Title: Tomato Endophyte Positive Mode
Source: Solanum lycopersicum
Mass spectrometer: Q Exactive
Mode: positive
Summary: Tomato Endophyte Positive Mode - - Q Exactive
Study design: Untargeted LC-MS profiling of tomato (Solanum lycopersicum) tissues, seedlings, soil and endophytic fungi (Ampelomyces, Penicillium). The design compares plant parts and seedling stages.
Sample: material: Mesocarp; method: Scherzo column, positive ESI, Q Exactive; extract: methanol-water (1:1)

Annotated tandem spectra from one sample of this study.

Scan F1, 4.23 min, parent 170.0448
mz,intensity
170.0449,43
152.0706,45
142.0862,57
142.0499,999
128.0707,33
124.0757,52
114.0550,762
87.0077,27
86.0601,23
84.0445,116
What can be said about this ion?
Ion formula C7H8NO4+; adduct and structure open.
Structure candidates, most likely first: Macpca, O=C(O)CC(=O)NC1(C(=O)O)CC1 as [M+H-H2O]+ (0.22) | CC(O)C(NC(=O)CC(=O)O)C(=O)O as [M+H-2H2O]+ (in silico) (0.04) | something else (0.74)
Fragment ions: 84.0445 = C4H6NO+ | 114.0550 = C5H8NO2+ | 142.0499 = C6H8NO3+ | 170.0449 = C7H8NO4+ precursor

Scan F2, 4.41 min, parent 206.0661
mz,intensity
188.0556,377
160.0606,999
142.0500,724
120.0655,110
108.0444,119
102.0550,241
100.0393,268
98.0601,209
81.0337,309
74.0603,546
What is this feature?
C7H12NO6+; most likely C7H11NO6 as [M+H]+. No structure assigned.
Structure candidates for C7H11NO6 [M+H]+, most likely first: CC(O)C(NC(=O)CC(=O)O)C(=O)O (in silico) (0.19) | 2-amino-4-(2-carboxyacetyl)oxybutanoic acid, NC(CCOC(=O)CC(=O)O)C(=O)O (0.06) | something else (0.75)
Fragment ions: 74.0603 = C3H8NO+ | 81.0337 = C5H5O+ | 98.0601 = C5H8NO+ | 100.0393 = C4H6NO2+ | 102.0550 = C4H8NO2+ | 108.0444 = C6H6NO+ | 120.0655 = C4H10NO3+ | 142.0500 = C6H8NO3+ | 160.0606 = C6H10NO4+ | 188.0556 = C7H10NO5+

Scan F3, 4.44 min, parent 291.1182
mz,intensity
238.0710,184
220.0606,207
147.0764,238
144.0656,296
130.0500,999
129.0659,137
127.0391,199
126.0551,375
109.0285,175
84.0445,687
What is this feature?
C11H19N2O7+; most likely C11H18N2O7 as [M+H]+. No structure assigned.
Structure candidates for C11H18N2O7 [M+H]+, most likely first: CC(O)(CC(=O)O)CC(=O)NC(CCC(N)=O)C(=O)O (in silico) (0.12) | something else (0.88)
Fragment ions: 84.0445 = C4H6NO+ | 109.0285 = C6H5O2+ | 126.0551 = C6H8NO2+ | 127.0391 = C6H7O3+ | 129.0659 = C5H9N2O2+ | 130.0500 = C5H8NO3+ | 144.0656 = C6H10NO3+ | 147.0764 = C5H11N2O3+ | 220.0606 = C11H10NO4+ | 238.0710 = C11H12NO5+

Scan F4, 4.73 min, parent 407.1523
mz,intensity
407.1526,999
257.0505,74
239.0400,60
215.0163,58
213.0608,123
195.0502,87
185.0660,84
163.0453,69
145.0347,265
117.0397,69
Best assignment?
Not annotated.

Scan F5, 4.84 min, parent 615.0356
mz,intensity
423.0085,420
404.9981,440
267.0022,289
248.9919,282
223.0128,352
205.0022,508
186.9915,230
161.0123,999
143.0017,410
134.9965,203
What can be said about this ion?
Unassigned.

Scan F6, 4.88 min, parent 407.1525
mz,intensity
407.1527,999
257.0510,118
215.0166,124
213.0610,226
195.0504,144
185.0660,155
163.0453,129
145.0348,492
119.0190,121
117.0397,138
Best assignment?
Unknown.

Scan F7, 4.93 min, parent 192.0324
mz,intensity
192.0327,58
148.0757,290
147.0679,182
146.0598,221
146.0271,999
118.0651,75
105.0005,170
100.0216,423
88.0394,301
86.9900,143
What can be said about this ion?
C6H10NO4S+; most likely C6H9NO4S as [M+H]+. No structure assigned.
Structure candidates for C6H9NO4S [M+H]+, most likely first: 2-methyl-1,3-thiazolidine-2,4-dicarboxylic acid, CC1(C(=O)O)NC(C(=O)O)CS1 (0.50) | 2-(carboxymethyl)-1,3-thiazolidine-4-carboxylic acid, O=C(O)CC1NC(C(=O)O)CS1 (0.08) | 2-methyl-1,3-thiazolidine-2,5-dicarboxylic acid, CC1(C(=O)O)NCC(C(=O)O)S1 (0.05) | thiomorpholine-3,5-dicarboxylic acid, O=C(O)C1CSCC(C(=O)O)N1 (0.04) | something else (0.33)
Fragment ions: 86.9900 = C3H3OS+ | 88.0394 = C3H6NO2+ | 100.0216 = C4H6NS+ | 105.0005 = C3H5O2S+ | 146.0271 = C5H8NO2S+ | 192.0327 = C6H10NO4S+ precursor

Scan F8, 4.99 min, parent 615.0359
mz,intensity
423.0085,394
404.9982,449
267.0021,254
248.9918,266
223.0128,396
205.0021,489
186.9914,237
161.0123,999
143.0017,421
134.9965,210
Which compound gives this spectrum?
Unknown.

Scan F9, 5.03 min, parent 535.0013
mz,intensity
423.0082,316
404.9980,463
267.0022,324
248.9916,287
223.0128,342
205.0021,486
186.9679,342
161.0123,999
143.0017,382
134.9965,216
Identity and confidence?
No annotation.

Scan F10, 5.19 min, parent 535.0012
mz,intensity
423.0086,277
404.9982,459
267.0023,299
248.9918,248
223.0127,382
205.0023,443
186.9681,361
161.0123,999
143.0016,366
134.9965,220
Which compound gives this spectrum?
No confident match or formula.

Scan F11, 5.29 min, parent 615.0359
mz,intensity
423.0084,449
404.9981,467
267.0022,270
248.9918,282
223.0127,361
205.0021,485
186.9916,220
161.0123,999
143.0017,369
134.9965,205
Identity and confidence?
No confident match or formula.

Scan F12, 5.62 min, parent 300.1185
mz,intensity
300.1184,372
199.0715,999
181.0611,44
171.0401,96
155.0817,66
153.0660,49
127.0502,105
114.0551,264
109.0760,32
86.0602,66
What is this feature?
C12H18N3O6+; most likely C12H17N3O6 as [M+H]+. No structure assigned. Likely class: Carboxylic acids and derivatives.
Fragment ions: 86.0602 = C4H8NO+ | 114.0551 = C5H8NO2+ | 127.0502 = C5H7N2O2+ | 153.0660 = C7H9N2O2+ | 155.0817 = C7H11N2O2+ | 171.0401 = C6H7N2O4+ | 181.0611 = C8H9N2O3+ | 199.0715 = C8H11N2O4+ | 300.1184 = C12H18N3O6+ precursor

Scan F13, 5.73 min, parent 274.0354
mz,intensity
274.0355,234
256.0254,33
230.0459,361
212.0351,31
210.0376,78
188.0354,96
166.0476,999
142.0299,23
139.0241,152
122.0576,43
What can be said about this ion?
C8H13NNaO6S+; most likely C8H13NO6S as [M+Na]+. No structure assigned.
Structure candidates for C8H13NO6S [M+Na]+, most likely first: CS(=O)CCC(NC(=O)CC(=O)O)C(=O)O (in silico) (0.17) | something else (0.83)
Fragment ions: 122.0576 = C5H9NNaO+ | 139.0241 = C3H7O6+ | 166.0476 = C6H9NNaO3+ | 188.0354 = C5H11NNaO3S+ | 210.0376 = C7H9NNaO5+ | 230.0459 = C7H13NNaO4S+ | 274.0355 = C8H13NNaO6S+ precursor

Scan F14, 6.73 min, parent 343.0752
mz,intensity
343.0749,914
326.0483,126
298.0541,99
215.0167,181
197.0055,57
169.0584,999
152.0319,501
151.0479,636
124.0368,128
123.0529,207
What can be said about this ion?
C11H16N2NaO9+; most likely C11H16N2O9 as [M+Na]+. No structure assigned.
Fragment ions: 123.0529 = C4H8N2NaO+ | 124.0368 = C4H7NNaO2+ | 151.0479 = C5H8N2NaO2+ | 152.0319 = C5H7NNaO3+ | 169.0584 = C5H10N2NaO3+ | 197.0055 = C6H6NaO6+ | 215.0167 = C6H8NaO7+ | 298.0541 = C10H13NNaO8+ | 326.0483 = C11H13NNaO9+ | 343.0749 = C11H16N2NaO9+ precursor

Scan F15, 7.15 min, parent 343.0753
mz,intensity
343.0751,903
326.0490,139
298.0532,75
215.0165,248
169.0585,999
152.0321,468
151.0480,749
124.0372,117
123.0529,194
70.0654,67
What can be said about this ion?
C11H16N2NaO9+; most likely C11H16N2O9 as [M+Na]+. No structure assigned.
Fragment ions: 70.0654 = C4H8N+ | 123.0529 = C4H8N2NaO+ | 124.0372 = C4H7NNaO2+ | 151.0480 = C5H8N2NaO2+ | 152.0321 = C5H7NNaO3+ | 169.0585 = C5H10N2NaO3+ | 215.0165 = C6H8NaO7+ | 298.0532 = C10H13NNaO8+ | 326.0490 = C11H13NNaO9+ | 343.0751 = C11H16N2NaO9+ precursor

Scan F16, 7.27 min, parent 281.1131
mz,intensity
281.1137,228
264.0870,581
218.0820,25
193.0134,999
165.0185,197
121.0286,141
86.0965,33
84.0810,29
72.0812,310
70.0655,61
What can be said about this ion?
C13H17N2O5+; most likely C13H16N2O5 as [M+H]+. No structure assigned. Likely class: Benzene and substituted derivatives.
Structure candidates for C13H16N2O5 [M+H]+, most likely first: NCCCCNC(=O)c1cc(C(=O)O)cc(C(=O)O)c1 (in silico) (0.15) | NCCCCNC(=O)c1c(O)cc(=O)c(O)cc1C=O (in silico) (0.03) | something else (0.82)
Fragment ions: 70.0655 = C4H8N+ | 72.0812 = C4H10N+ | 121.0286 = C7H5O2+ | 165.0185 = C8H5O4+ | 193.0134 = C9H5O5+ | 264.0870 = C13H14NO5+ | 281.1137 = C13H17N2O5+ precursor

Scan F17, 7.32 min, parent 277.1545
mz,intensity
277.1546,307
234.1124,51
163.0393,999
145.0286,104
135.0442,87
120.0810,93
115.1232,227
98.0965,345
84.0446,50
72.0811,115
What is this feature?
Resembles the [M+H]+ spectrum of Caffeoyl putrescin (NCCCCNC(=O)C=Cc1ccc(O)c(O)c1, m/z 251.1390); the precursor differs by +C2H2. That gives C15H20N2O3 ([M+H]+). Likely change: C2H2 more (two carbons and a double bond). The link is tentative.
Fragment ions: 72.0811 = C4H10N+ | 98.0965 = C6H12N+ | 115.1232 = C6H15N2+ | 135.0442 = C8H7O2+ | 145.0286 = C9H5O2+ | 163.0393 = C9H7O3+ | 234.1124 = C13H16NO3+ | 277.1546 = C15H21N2O3+ precursor

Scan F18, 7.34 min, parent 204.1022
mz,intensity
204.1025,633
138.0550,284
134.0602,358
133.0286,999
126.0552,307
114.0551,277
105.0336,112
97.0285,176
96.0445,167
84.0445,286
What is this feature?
Ion formula C12H14NO2+; adduct and structure open.
Fragment ions: 84.0445 = C4H6NO+ | 96.0445 = C5H6NO+ | 97.0285 = C5H5O2+ | 105.0336 = C7H5O+ | 114.0551 = C5H8NO2+ | 126.0552 = C6H8NO2+ | 133.0286 = C8H5O2+ | 134.0602 = C8H8NO+ | 138.0550 = C7H8NO2+ | 204.1025 = C12H14NO2+ precursor

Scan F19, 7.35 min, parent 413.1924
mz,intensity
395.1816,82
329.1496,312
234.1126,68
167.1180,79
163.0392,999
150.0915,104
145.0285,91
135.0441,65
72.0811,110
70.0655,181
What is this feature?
C19H29N2O8+; most likely C19H28N2O8 as [M+H]+. No structure assigned.
Structure candidates for C19H28N2O8 [M+H]+, most likely first: O=C(C=Cc1ccc(O)c(O)c1)NCCCCNCC(=O)C(O)C(O)C(O)CO (in silico) (0.17) | something else (0.83)
Fragment ions: 70.0655 = C4H8N+ | 72.0811 = C4H10N+ | 135.0441 = C8H7O2+ | 145.0285 = C9H5O2+ | 150.0915 = C9H12NO+ | 163.0392 = C9H7O3+ | 167.1180 = C9H15N2O+ | 234.1126 = C13H16NO3+ | 329.1496 = C18H21N2O4+ | 395.1816 = C19H27N2O7+

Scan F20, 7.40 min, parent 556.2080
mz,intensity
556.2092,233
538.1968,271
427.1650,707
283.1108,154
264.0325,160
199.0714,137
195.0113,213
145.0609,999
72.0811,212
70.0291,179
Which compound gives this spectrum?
C23H34N5O9S+; most likely C23H33N5O9S as [M+H]+. No structure assigned.
Fragment ions: 70.0291 = C3H4NO+ | 72.0811 = C4H10N+ | 145.0609 = C5H9N2O3+ | 195.0113 = C9H7O3S+ | 199.0714 = C8H11N2O4+ | 264.0325 = C12H10NO4S+ | 427.1650 = C18H27N4O6S+ | 538.1968 = C23H32N5O8S+ | 556.2092 = C23H34N5O9S+ precursor

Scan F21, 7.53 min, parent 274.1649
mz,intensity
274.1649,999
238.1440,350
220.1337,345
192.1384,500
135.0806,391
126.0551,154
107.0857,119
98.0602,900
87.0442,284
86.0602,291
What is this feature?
C13H24NO5+; most likely C13H23NO5 as [M+H]+. No structure assigned.
Fragment ions: 86.0602 = C4H8NO+ | 87.0442 = C4H7O2+ | 98.0602 = C5H8NO+ | 107.0857 = C8H11+ | 126.0551 = C6H8NO2+ | 135.0806 = C9H11O+ | 192.1384 = C12H18NO+ | 220.1337 = C13H18NO2+ | 238.1440 = C13H20NO3+ | 274.1649 = C13H24NO5+ precursor

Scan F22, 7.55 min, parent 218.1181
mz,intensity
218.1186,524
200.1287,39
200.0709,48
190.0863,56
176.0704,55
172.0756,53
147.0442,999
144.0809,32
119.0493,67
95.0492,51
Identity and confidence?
Ion formula C13H16NO2+; adduct and structure open.
Structure candidates for C13H17NO3 [M+H-H2O]+, most likely first: CC(C)(N)COC(=O)C=Cc1ccc(O)cc1 (in silico) (0.07) | CC(CO)CNC(=O)C=Cc1ccc(O)cc1 (0.03) | something else (0.90)
Fragment ions: 95.0492 = C6H7O+ | 119.0493 = C8H7O+ | 147.0442 = C9H7O2+ | 172.0756 = C11H10NO+ | 176.0704 = C10H10NO2+ | 190.0863 = C11H12NO2+ | 218.1186 = C13H16NO2+ precursor

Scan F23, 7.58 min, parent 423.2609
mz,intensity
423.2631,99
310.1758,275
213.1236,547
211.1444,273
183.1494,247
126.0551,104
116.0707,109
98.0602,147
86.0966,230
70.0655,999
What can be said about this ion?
C21H35N4O5+; most likely C21H34N4O5 as [M+H]+. No structure assigned.
Structure candidates for C21H34N4O5 [M+H]+, most likely first: CC(C)CC(N)C(=O)N1CCCC1C(=O)N1CCCC1C(=O)N1CCCC1C(=O)O (in silico) (0.12) | CCC(C)C(N)C(=O)N1CCCC1C(=O)N1CCCC1C(=O)N1CCCC1C(=O)O (in silico) (0.09) | something else (0.79)
Fragment ions: 70.0655 = C4H8N+ | 86.0966 = C5H12N+ | 98.0602 = C5H8NO+ | 116.0707 = C5H10NO2+ | 126.0551 = C6H8NO2+ | 183.1494 = C10H19N2O+ | 211.1444 = C11H19N2O2+ | 213.1236 = C10H17N2O3+ | 310.1758 = C15H24N3O4+ | 423.2631 = C21H35N4O5+ precursor

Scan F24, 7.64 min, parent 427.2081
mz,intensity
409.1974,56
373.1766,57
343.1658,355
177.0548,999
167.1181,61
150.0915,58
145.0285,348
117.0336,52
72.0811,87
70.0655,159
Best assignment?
C20H31N2O8+; most likely C20H30N2O8 as [M+H]+. No structure assigned.
Structure candidates for C20H30N2O8 [M+H]+, most likely first: COc1cc(C=CC(=O)NCCCCNCC(=O)C(O)C(O)C(O)CO)ccc1O (in silico) (0.22) | something else (0.78)
Fragment ions: 70.0655 = C4H8N+ | 72.0811 = C4H10N+ | 117.0336 = C8H5O+ | 145.0285 = C9H5O2+ | 150.0915 = C9H12NO+ | 167.1181 = C9H15N2O+ | 177.0548 = C10H9O3+ | 343.1658 = C19H23N2O4+ | 373.1766 = C20H25N2O5+ | 409.1974 = C20H29N2O7+

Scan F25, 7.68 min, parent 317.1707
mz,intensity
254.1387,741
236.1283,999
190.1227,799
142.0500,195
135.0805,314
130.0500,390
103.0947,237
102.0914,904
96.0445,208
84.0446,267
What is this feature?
Ion formula C14H25N2O6+; adduct and structure open.
Fragment ions: 84.0446 = C4H6NO+ | 96.0445 = C5H6NO+ | 102.0914 = C5H12NO+ | 130.0500 = C5H8NO3+ | 135.0805 = C9H11O+ | 142.0500 = C6H8NO3+ | 190.1227 = C12H16NO+ | 236.1283 = C13H18NO3+ | 254.1387 = C13H20NO4+

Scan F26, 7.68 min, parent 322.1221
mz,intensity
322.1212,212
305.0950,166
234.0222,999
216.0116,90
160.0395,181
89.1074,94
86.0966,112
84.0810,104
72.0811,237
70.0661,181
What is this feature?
Level 4: C15H20N3O3S+.
Fragment ions: 70.0661 = C4H8N+ | 72.0811 = C4H10N+ | 84.0810 = C5H10N+ | 86.0966 = C5H12N+ | 89.1074 = C4H13N2+ | 160.0395 = C9H6NO2+ | 234.0222 = C11H8NO3S+ | 305.0950 = C15H17N2O3S+ | 322.1212 = C15H20N3O3S+ precursor

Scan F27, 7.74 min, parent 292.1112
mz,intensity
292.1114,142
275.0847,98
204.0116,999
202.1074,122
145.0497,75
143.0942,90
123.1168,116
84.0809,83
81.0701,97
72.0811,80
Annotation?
Ion formula probably C14H18N3O2S+.
Fragment ions: 72.0811 = C4H10N+ | 81.0701 = C6H9+ | 84.0809 = C5H10N+ | 123.1168 = C9H15+ | 204.0116 = C10H6NO2S+ | 275.0847 = C14H15N2O2S+ | 292.1114 = C14H18N3O2S+ precursor

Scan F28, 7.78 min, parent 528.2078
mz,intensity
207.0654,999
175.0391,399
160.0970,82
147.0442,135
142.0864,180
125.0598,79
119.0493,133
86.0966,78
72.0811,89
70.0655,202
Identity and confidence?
Ion formula C24H34NO12+; adduct and structure open.
Fragment ions: 70.0655 = C4H8N+ | 72.0811 = C4H10N+ | 86.0966 = C5H12N+ | 119.0493 = C8H7O+ | 125.0598 = C7H9O2+ | 142.0864 = C7H12NO2+ | 147.0442 = C9H7O2+ | 160.0970 = C7H14NO3+ | 175.0391 = C10H7O3+ | 207.0654 = C11H11O4+

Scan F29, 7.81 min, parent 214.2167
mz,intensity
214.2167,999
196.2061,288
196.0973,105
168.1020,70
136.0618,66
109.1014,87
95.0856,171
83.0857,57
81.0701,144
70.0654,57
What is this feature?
Ion formula C13H28NO+; adduct and structure open.
Fragment ions: 70.0654 = C4H8N+ | 81.0701 = C6H9+ | 83.0857 = C6H11+ | 95.0856 = C7H11+ | 109.1014 = C8H13+ | 196.2061 = C13H26N+ | 214.2167 = C13H28NO+ precursor

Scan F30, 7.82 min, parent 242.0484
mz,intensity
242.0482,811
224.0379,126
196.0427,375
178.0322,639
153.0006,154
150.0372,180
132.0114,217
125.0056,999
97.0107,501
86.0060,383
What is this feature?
Ion formula C10H12NO4S+; adduct and structure open.
Fragment ions: 86.0060 = C3H4NS+ | 97.0107 = C5H5S+ | 125.0056 = C6H5OS+ | 132.0114 = C4H6NO2S+ | 150.0372 = C8H8NS+ | 153.0006 = C7H5O2S+ | 178.0322 = C9H8NOS+ | 196.0427 = C9H10NO2S+ | 224.0379 = C10H10NO3S+ | 242.0482 = C10H12NO4S+ precursor

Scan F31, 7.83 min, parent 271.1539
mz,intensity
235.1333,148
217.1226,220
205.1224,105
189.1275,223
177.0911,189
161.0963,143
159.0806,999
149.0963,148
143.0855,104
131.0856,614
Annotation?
Ion formula C14H23O5+; adduct and structure open.
Fragment ions: 131.0856 = C10H11+ | 143.0855 = C11H11+ | 149.0963 = C10H13O+ | 159.0806 = C11H11O+ | 161.0963 = C11H13O+ | 177.0911 = C11H13O2+ | 189.1275 = C13H17O+ | 205.1224 = C13H17O2+ | 217.1226 = C14H17O2+ | 235.1333 = C14H19O3+

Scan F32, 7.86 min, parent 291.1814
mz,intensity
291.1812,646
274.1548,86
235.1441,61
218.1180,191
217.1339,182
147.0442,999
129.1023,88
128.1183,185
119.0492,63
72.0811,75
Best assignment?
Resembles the [M+H]+ spectrum of Coumaroyl agmatine (NC(N)=NCCCCNC(=O)C=Cc1ccc(O)cc1, m/z 277.1659); the precursor differs by +CH2. Formula C15H22N4O2, [M+H]+. The formula is firmer than the structure.
Fragment ions: 72.0811 = C4H10N+ | 119.0492 = C8H7O+ | 128.1183 = C6H14N3+ | 129.1023 = C6H13N2O+ | 147.0442 = C9H7O2+ | 217.1339 = C13H17N2O+ | 218.1180 = C13H16NO2+ | 235.1441 = C13H19N2O2+ | 274.1548 = C15H20N3O2+ | 291.1812 = C15H23N4O2+ precursor

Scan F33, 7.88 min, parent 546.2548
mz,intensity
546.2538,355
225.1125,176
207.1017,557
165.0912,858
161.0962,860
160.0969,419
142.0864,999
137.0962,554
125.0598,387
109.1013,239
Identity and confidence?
Ion formula C25H40NO12+; adduct and structure open.
Fragment ions: 109.1013 = C8H13+ | 125.0598 = C7H9O2+ | 137.0962 = C9H13O+ | 142.0864 = C7H12NO2+ | 160.0969 = C7H14NO3+ | 161.0962 = C11H13O+ | 165.0912 = C10H13O2+ | 207.1017 = C12H15O3+ | 225.1125 = C12H17O4+ | 546.2538 = C25H40NO12+ precursor

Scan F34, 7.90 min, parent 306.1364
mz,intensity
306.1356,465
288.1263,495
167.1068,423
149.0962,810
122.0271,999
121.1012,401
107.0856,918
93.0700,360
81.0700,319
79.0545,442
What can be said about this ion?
C13H24NO5S+; most likely C13H23NO5S as [M+H]+. No structure assigned.
Fragment ions: 79.0545 = C6H7+ | 81.0700 = C6H9+ | 93.0700 = C7H9+ | 107.0856 = C8H11+ | 121.1012 = C9H13+ | 122.0271 = C3H8NO2S+ | 149.0962 = C10H13O+ | 167.1068 = C10H15O2+ | 288.1263 = C13H22NO4S+ | 306.1356 = C13H24NO5S+ precursor

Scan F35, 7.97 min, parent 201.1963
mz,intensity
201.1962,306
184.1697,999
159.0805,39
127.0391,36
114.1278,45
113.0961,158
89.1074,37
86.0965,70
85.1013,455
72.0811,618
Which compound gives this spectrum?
C11H25N2O+; most likely C11H24N2O as [M+H]+. No structure assigned.
Fragment ions: 72.0811 = C4H10N+ | 85.1013 = C6H13+ | 86.0965 = C5H12N+ | 113.0961 = C7H13O+ | 114.1278 = C7H16N+ | 184.1697 = C11H22NO+ | 201.1962 = C11H25N2O+ precursor

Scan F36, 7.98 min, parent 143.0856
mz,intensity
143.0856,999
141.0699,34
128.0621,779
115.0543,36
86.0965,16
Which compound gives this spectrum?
Ion formula C11H11+; adduct and structure open.
Fragment ions: 115.0543 = C9H7+ | 128.0621 = C10H8+• | 143.0856 = C11H11+ precursor

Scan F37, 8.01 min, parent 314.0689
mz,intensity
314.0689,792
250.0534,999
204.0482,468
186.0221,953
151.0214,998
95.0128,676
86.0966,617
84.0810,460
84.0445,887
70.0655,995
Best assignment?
C13H16NO6S+; most likely C13H15NO6S as [M+H]+. No structure assigned.
Structure candidates for C13H15NO6S [M+H]+, most likely first: NC(CSC1CC(=O)OC1=CC=CC=CC(=O)O)C(=O)O (in silico) (0.08) | CC(=O)C#CC(CO)=C1OC(=O)CC1SCC(N)C(=O)O (in silico) (0.03) | something else (0.89)
Fragment ions: 70.0655 = C4H8N+ | 84.0445 = C4H6NO+ | 84.0810 = C5H10N+ | 86.0966 = C5H12N+ | 95.0128 = C5H3O2+ | 151.0214 = C8H7OS+ | 186.0221 = C7H8NO3S+ | 204.0482 = C11H10NOS+ | 250.0534 = C12H12NO3S+ | 314.0689 = C13H16NO6S+ precursor

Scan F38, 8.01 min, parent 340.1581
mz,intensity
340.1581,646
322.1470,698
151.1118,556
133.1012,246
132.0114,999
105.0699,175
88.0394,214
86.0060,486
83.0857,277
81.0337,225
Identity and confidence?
Ion formula probably C17H26NO4S+.
Fragment ions: 81.0337 = C5H5O+ | 83.0857 = C6H11+ | 86.0060 = C3H4NS+ | 88.0394 = C3H6NO2+ | 105.0699 = C8H9+ | 132.0114 = C4H6NO2S+ | 133.1012 = C10H13+ | 151.1118 = C10H15O+ | 322.1470 = C17H24NO3S+ | 340.1581 = C17H26NO4S+ precursor
